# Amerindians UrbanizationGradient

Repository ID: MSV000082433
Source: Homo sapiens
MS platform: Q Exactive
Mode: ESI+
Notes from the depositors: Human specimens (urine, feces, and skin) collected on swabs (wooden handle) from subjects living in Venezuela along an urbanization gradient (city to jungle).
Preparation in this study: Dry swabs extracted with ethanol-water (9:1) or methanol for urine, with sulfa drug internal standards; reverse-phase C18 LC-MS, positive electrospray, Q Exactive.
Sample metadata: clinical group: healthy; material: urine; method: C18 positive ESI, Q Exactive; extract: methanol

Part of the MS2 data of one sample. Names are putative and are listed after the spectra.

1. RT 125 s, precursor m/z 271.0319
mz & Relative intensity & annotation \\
271.0318 & 10 & C9H11N4O2S2+ (precursor) \\
157.0151 & 3 &  \\
156.0116 & 100 & C6H6NO2S+ (piece *S(=O)(=O)c1ccc(N)cc1) \\
137.0599 & 4 &  \\
116.0278 & 3 & C3H6N3S+ \\
110.0602 & 3 & C6H8NO+ \\
108.0445 & 33 & C6H6NO+ \\
92.0496 & 21 & C6H6N+ (piece *c1ccc(N)cc1) \\
68.0499 & 2 & C4H6N+ \\
65.0390 & 1 & C5H5+ \\
2. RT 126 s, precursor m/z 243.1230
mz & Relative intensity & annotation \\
243.1232 & 26 & C12H19O5+ (precursor) \\
225.1598 & 15 &  \\
225.1126 & 90 & C12H17O4+ \\
207.1020 & 37 & C12H15O3+ \\
189.0913 & 38 & C12H13O2+ \\
183.1019 & 29 & C10H15O3+ \\
179.1070 & 43 & C11H15O2+ \\
165.0913 & 38 & C10H13O2+ \\
161.0962 & 66 & C11H13O+ \\
161.0817 & 11 & C7H13O4+ \\
147.0807 & 22 & C10H11O+ \\
143.0705 & 70 & C7H11O3+ \\
141.1023 & 19 &  \\
137.0963 & 15 & C9H13O+ \\
133.1014 & 27 & C10H13+ \\
130.0500 & 10 &  \\
125.0599 & 100 & C7H9O2+ \\
121.1014 & 11 & C9H13+ \\
119.0858 & 45 & C9H11+ \\
117.0701 & 11 & C9H9+ \\
111.0442 & 11 & C6H7O2+ \\
109.0286 & 31 & C6H5O2+ \\
97.0650 & 23 & C6H9O+ \\
91.0544 & 16 & C7H7+ \\
85.0287 & 14 & C4H5O2+ \\
81.0338 & 14 & C5H5O+ \\
79.0546 & 18 & C6H7+ \\
69.0703 & 54 & C5H9+ \\
3. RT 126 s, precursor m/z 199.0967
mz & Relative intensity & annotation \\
199.0966 & 30 & C10H15O4+ (precursor) \\
181.0861 & 21 & C10H13O3+ \\
171.1494 & 5 &  \\
163.0757 & 58 & C10H11O2+ \\
155.0705 & 51 & C8H11O3+ \\
153.0913 & 27 & C9H13O2+ \\
145.0651 & 10 & C10H9O+ \\
139.0755 & 30 & C8H11O2+ \\
139.0392 & 14 & C7H7O3+ \\
137.0600 & 9 & C8H9O2+ \\
135.0806 & 100 & C9H11O+ \\
126.1279 & 9 &  \\
121.1012 & 6 & C9H13+ \\
121.0650 & 23 & C8H9O+ \\
117.0700 & 25 & C9H9+ \\
109.0650 & 8 & C7H9O+ \\
107.0857 & 17 & C8H11+ \\
107.0493 & 17 & C7H7O+ \\
97.0649 & 5 & C6H9O+ \\
95.0493 & 9 & C6H7O+ \\
93.0701 & 58 & C7H9+ \\
91.0544 & 20 & C7H7+ \\
85.0286 & 6 & C4H5O2+ \\
79.0545 & 14 & C6H7+ \\
74.0968 & 6 &  \\
72.0812 & 15 &  \\
71.0496 & 10 & C4H7O+ \\
55.0184 & 7 & C3H3O+ \\
4. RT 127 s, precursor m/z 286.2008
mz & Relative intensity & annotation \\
286.2014 & 34 & C15H28NO4+ (precursor) \\
262.9902 & 2 &  \\
233.1179 & 2 &  \\
227.1283 & 11 & C12H19O4+ \\
223.0951 & 6 &  \\
199.0282 & 3 &  \\
170.0604 & 2 &  \\
144.1023 & 3 &  \\
141.0912 & 2 &  \\
135.0442 & 3 &  \\
130.0651 & 2 &  \\
130.0502 & 2 &  \\
125.0963 & 8 & C8H13O+ \\
124.0760 & 2 &  \\
123.0807 & 2 &  \\
122.0603 & 5 & C7H8NO+ \\
116.0711 & 2 &  \\
114.0553 & 2 &  \\
107.0858 & 2 &  \\
97.1013 & 3 &  \\
93.0701 & 2 &  \\
86.0319 & 2 &  \\
85.0287 & 100 & C4H5O2+ \\
83.0859 & 2 &  \\
81.0702 & 2 &  \\
70.0656 & 2 &  \\
67.0548 & 2 &  \\
60.0814 & 11 & C3H10N+ \\
5. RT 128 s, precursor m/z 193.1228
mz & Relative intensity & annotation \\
193.1226 & 30 & C12H17O2+ (precursor) \\
175.1121 & 24 & C12H15O+ \\
175.0777 & 8 &  \\
158.0127 & 10 &  \\
147.1171 & 39 & C11H15+ \\
147.0807 & 9 & C10H11O+ \\
147.0637 & 18 &  \\
146.0603 & 74 &  \\
135.0806 & 10 & C9H11O+ \\
135.0443 & 16 & C8H7O2+ \\
133.1014 & 100 & C10H13+ \\
133.0651 & 19 & C9H9O+ \\
131.0858 & 11 & C10H11+ \\
129.0912 & 19 & C7H13O2+ \\
119.0858 & 20 & C9H11+ \\
119.0493 & 8 & C8H7O+ \\
111.0806 & 52 & C7H11O+ \\
107.0857 & 12 & C8H11+ \\
105.0701 & 27 & C8H9+ \\
105.0337 & 87 & C7H5O+ \\
93.0701 & 11 & C7H9+ \\
91.0544 & 53 & C7H7+ \\
83.0858 & 40 & C6H11+ \\
73.0288 & 8 & C3H5O2+ \\
69.0704 & 11 & C5H9+ \\
59.0497 & 51 & C3H7O+ \\
55.0549 & 14 & C4H7+ \\
55.0185 & 10 & C3H3O+ \\

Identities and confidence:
1 (271.0319): Putatively sulfamethizole (C9H10N4O2S2, [M+H]+): S(=O)(=O)(Nc1nnc(C)s1)c1ccc(N)cc1. Class: Benzenoids / Benzene and substituted derivatives.
2 (243.1230): Ion formula C12H19O5+; adduct and structure open. Confidence 1.00.
3 (199.0967): Ion formula C10H15O4+; adduct and structure open.
4 (286.2008): Level 3: CAR 8:1 | C15H27NO4 | [M+H]+. Double-bond position and branching are not determined.
5 (193.1228): Ion formula C12H17O2+; adduct and structure open. Confidence 1.00.
